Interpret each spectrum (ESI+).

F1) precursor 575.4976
91.054	5	C7H7+
93.069	14	C7H9+
95.085	100	C7H11+
97.101	20	C7H13+
99.080	3
105.069	5	C8H9+
107.085	16	C8H11+
109.101	67	C8H13+
111.116	6	C8H15+
119.085	8	C9H11+
121.100	20	C9H13+
123.116	40	C9H15+
133.100	12	C10H13+
135.116	14	C10H15+
137.131	20	C10H17+
147.116	10	C11H15+
149.131	11	C11H17+
151.147	10	C11H19+
161.131	10	C12H17+
163.147	9	C12H19+
165.163	4
175.147	9	C13H19+
189.162	4
239.235	16	C16H31O+
245.225	11	C18H29+
263.235	30	C18H31O+
313.271	4
575.500	91	precursor
Ion C37H67O4+, likely [M+H-H2O]+ of C37H68O5; structure open. (p = 0.95). Eluted at 4031 s.

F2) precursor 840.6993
91.054	22	C7H7+
93.069	13	C7H9+
95.085	46	C7H11+
105.069	16	C8H9+
107.085	12	C8H11+
109.101	34	C8H13+
117.069	10	C9H9+
119.085	22	C9H11+
121.101	20	C9H13+
123.116	15	C9H15+
131.085	17	C10H11+
133.100	26	C10H13+
135.116	17	C10H15+
147.116	12	C11H15+
161.132	11	C12H17+
175.147	11	C13H19+
183.173	18	C12H23O+
185.132	10	C14H17+
203.178	30	C15H23+
257.209	31	C15H29O3+
263.236	9	C18H31O+
269.225	20	C20H29+
287.235	14	C20H31O+
337.272	24	C21H37O3+
493.422	18	C31H57O4+
519.438	100	C33H59O4+
543.438	19	C35H59O4+
623.499	24	C41H67O4+
Lipid: TG 50:6 (C53H90O6, [M+NH4]+). Eluted at 4033 s.

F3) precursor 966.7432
91.054	97	C7H7+
93.069	77	C7H9+
95.085	78	C7H11+
105.069	71	C8H9+
107.085	59	C8H11+
109.100	44	C8H13+
117.069	60	C9H9+
119.085	92	C9H11+
121.100	67	C9H13+
123.116	20	C9H15+
129.069	32	C10H9+
131.085	100	C10H11+
133.100	64	C10H13+
135.116	46	C10H15+
143.084	39	C11H11+
145.100	65	C11H13+
147.116	35	C11H15+
157.100	31	C12H13+
159.115	41	C12H15+
161.131	36	C12H17+
171.116	26	C13H15+
173.131	39	C13H17+
185.131	34	C14H17+
199.147	22	C15H19+
201.162	43	C15H21+
337.271	49	C21H37O3+
621.483	51	C41H65O4+
647.498	58	C43H67O4+
Level 3: TG 60:13 | C63H96O6 | [M+NH4]+. Only the total of carbons and double bonds is known. Eluted at 4034 s.

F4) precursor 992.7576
91.054	94	C7H7+
93.069	74	C7H9+
95.085	58	C7H11+
105.069	61	C8H9+
107.085	58	C8H11+
109.101	27	C8H13+
117.069	61	C9H9+
119.085	72	C9H11+
121.100	56	C9H13+
129.069	30	C10H9+
131.085	100	C10H11+
133.100	53	C10H13+
135.116	31	C10H15+
143.085	21	C11H11+
145.100	55	C11H13+
147.116	32	C11H15+
149.132	20	C11H17+
157.100	27	C12H13+
159.116	41	C12H15+
161.132	28	C12H17+
171.116	28	C13H15+
173.131	33	C13H17+
185.131	18	C14H17+
199.146	18
201.162	30	C15H21+
645.483	31	C43H65O4+
647.498	59	C43H67O4+
697.516	24	C47H69O4+
triacylglycerol; TG 62:14; C65H98O6; [M+NH4]+. Eluted at 4041 s.

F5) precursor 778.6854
95.085	50	C7H11+
97.101	14	C7H13+
109.101	36	C8H13+
121.100	15	C9H13+
123.116	19	C9H15+
135.116	15	C10H15+
137.132	11	C10H17+
149.132	9	C11H17+
155.142	8	C10H19O+
183.173	16	C12H23O+
184.072	23
225.219	8	C15H29O+
251.235	10	C17H31O+
263.235	16	C18H31O+
265.251	8	C18H33O+
479.406	34	C30H55O4+
481.422	91	C30H57O4+
491.406	19	C31H55O4+
493.422	54	C31H57O4+
505.421	9	C32H57O4+
507.438	33	C32H59O4+
519.437	69	C33H59O4+
521.454	7	C33H61O4+
533.454	25	C34H61O4+
547.468	14	C35H63O4+
561.484	100	C36H65O4+
589.515	45	C38H69O4+ (C10H23NO2 lost)
654.607	8
Level 3: TG 45:2 | C48H88O6 | [M+NH4]+. Sum composition; the individual chains are not resolved. Eluted at 4058 s.

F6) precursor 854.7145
91.054	22	C7H7+
93.069	16	C7H9+
95.085	49	C7H11+
97.101	13	C7H13+
105.069	14	C8H9+
107.085	17	C8H11+
109.101	36	C8H13+
117.069	14	C9H9+
119.085	19	C9H11+
121.100	27	C9H13+
123.116	17	C9H15+
131.085	22	C10H11+
133.100	16	C10H13+
135.116	24	C10H15+
145.100	17	C11H13+
159.116	15	C12H15+
161.131	12	C12H17+
173.131	14	C13H17+
183.173	11	C12H23O+
184.072	100
201.163	17	C15H21+
257.209	18	C15H29O3+
507.438	15	C32H59O4+
521.452	62	C33H61O4+
555.438	17	C36H59O4+
599.499	24	C39H67O4+
637.517	21	C42H69O4+
854.720	14	precursor
[M+NH4]+ of TG 51:6, C54H92O6 (rule-based lipid annotation). Eluted at 4064 s.

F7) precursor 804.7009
93.069	7	C7H9+
95.085	45	C7H11+
97.101	11	C7H13+
107.085	7	C8H11+
109.101	36	C8H13+
121.100	15	C9H13+
123.116	15	C9H15+
135.116	15	C10H15+
137.132	9	C10H17+
142.122	9	C8H16NO+
149.131	9	C11H17+
163.147	8	C12H19+
183.173	19	C12H23O+
184.072	67
185.075	6
233.225	7	C17H29+
251.235	16	C17H31O+
257.209	9	C15H29O3+
263.235	17	C18H31O+
337.271	6	C21H37O3+
491.407	8	C31H55O4+
505.421	13	C32H57O4+
507.437	100	C32H59O4+
519.437	92	C33H59O4+
533.453	6	C34H61O4+
559.468	6	C36H63O4+
587.499	85	C38H67O4+
615.530	9	C40H71O4+ (C10H23NO2 lost)
Lipid: TG 47:3 (C50H90O6, [M+NH4]+). Eluted at 4066 s.

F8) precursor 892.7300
285.294	3
293.195	5	C14H29O6+
311.186	7
313.239	5
545.505	3
547.469	100	C35H63O4+
548.319	3
549.552	5
571.494	13	C37H65NO3+•
573.504	4
595.502	5
619.484	16
623.605	15
625.529	10
647.548	7
857.702	4
875.694	48
Ion C57H98NO6+, likely [M+NH4]+ of C57H94O6; structure open. (p = 1.00). Eluted at 4093 s.

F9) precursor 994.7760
91.054	53	C7H7+
93.069	41	C7H9+
95.085	47	C7H11+
105.069	32	C8H9+
107.085	28	C8H11+
109.101	26	C8H13+
117.069	33	C9H9+
119.085	42	C9H11+
121.101	38	C9H13+
129.069	23	C10H9+
131.085	50	C10H11+
133.100	23	C10H13+
135.116	28	C10H15+
143.085	18	C11H11+
145.100	35	C11H13+
147.116	15	C11H15+
149.131	14	C11H17+
157.100	17	C12H13+
159.116	24	C12H15+
161.131	16	C12H17+
169.100	14	C13H13+
171.116	16	C13H15+
173.131	16	C13H17+
201.162	19	C15H21+
265.251	16	C18H33O+
339.287	17	C21H39O3+
649.515	100	C43H69O4+
695.500	16	C47H67O4+
Lipid: TG 62:13 (C65H100O6, [M+NH4]+). Eluted at 4109 s.

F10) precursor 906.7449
91.054	24	C7H7+
93.069	19	C7H9+
95.085	52	C7H11+
97.101	9	C7H13+
105.069	17	C8H9+
107.085	16	C8H11+
109.100	33	C8H13+
117.069	12	C9H9+
119.085	19	C9H11+
121.100	22	C9H13+
123.116	21	C9H15+
131.085	20	C10H11+
133.100	19	C10H13+
135.116	15	C10H15+
145.100	14	C11H13+
147.116	16	C11H15+
149.131	10	C11H17+
159.116	12	C12H15+
161.131	14	C12H17+
171.115	11	C13H15+
173.131	9	C13H17+
263.235	11	C18H31O+
299.256	11	C18H35O3+
311.234	9	C22H31O+
561.483	100	C36H65O4+
609.484	25	C40H65O4+
647.500	18	C43H67O4+
906.747	23	precursor
Lipid: TG 55:8 (C58H96O6, [M+NH4]+). Eluted at 4112 s.

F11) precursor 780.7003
95.085	49	C7H11+
97.101	17	C7H13+
109.101	37	C8H13+
111.116	11	C8H15+
121.100	14	C9H13+
123.116	19	C9H15+
135.116	14	C10H15+
137.132	10	C10H17+
149.132	7	C11H17+
165.163	7	C12H21+
183.173	19	C12H23O+
184.072	10
211.204	11	C14H27O+
225.220	9	C15H29O+
239.235	6	C16H31O+
251.235	11	C17H31O+
265.251	10	C18H33O+
467.406	14	C29H55O4+
481.422	55	C30H57O4+
493.422	12	C31H57O4+
495.438	69	C31H59O4+
507.437	62	C32H59O4+
509.455	14	C32H61O4+
521.453	52	C33H61O4+
535.469	60	C34H63O4+
549.484	6	C35H65O4+
563.500	100	C36H67O4+
591.533	7	C38H71O4+ (C10H23NO2 lost)
triacylglycerol; TG 45:1; C48H90O6; [M+NH4]+. Eluted at 4114 s.

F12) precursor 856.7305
91.054	25	C7H7+
93.069	19	C7H9+
95.085	60	C7H11+
97.101	16	C7H13+
105.069	21	C8H9+
107.085	18	C8H11+
109.101	42	C8H13+
117.069	21	C9H9+
119.085	24	C9H11+
121.101	24	C9H13+
123.116	23	C9H15+
131.085	32	C10H11+
133.100	24	C10H13+
135.116	17	C10H15+
145.100	27	C11H13+
147.116	15	C11H15+
159.116	19	C12H15+
173.131	19	C13H17+
184.072	84
201.162	32	C15H21+
211.204	18	C14H27O+
285.241	30	C17H33O3+
313.272	27	C19H37O3+
509.453	31	C32H61O4+
523.469	100	C33H63O4+
535.469	16	C34H63O4+
583.468	38	C38H63O4+
611.499	44	C40H67O4+
triacylglycerol; TG 51:5; C54H94O6; [M+NH4]+. Eluted at 4117 s.

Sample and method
Organism or sample type: Mus musculus
Strain: C57BL/6J
Method: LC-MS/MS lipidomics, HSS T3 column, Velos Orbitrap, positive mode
Material: lung
Title: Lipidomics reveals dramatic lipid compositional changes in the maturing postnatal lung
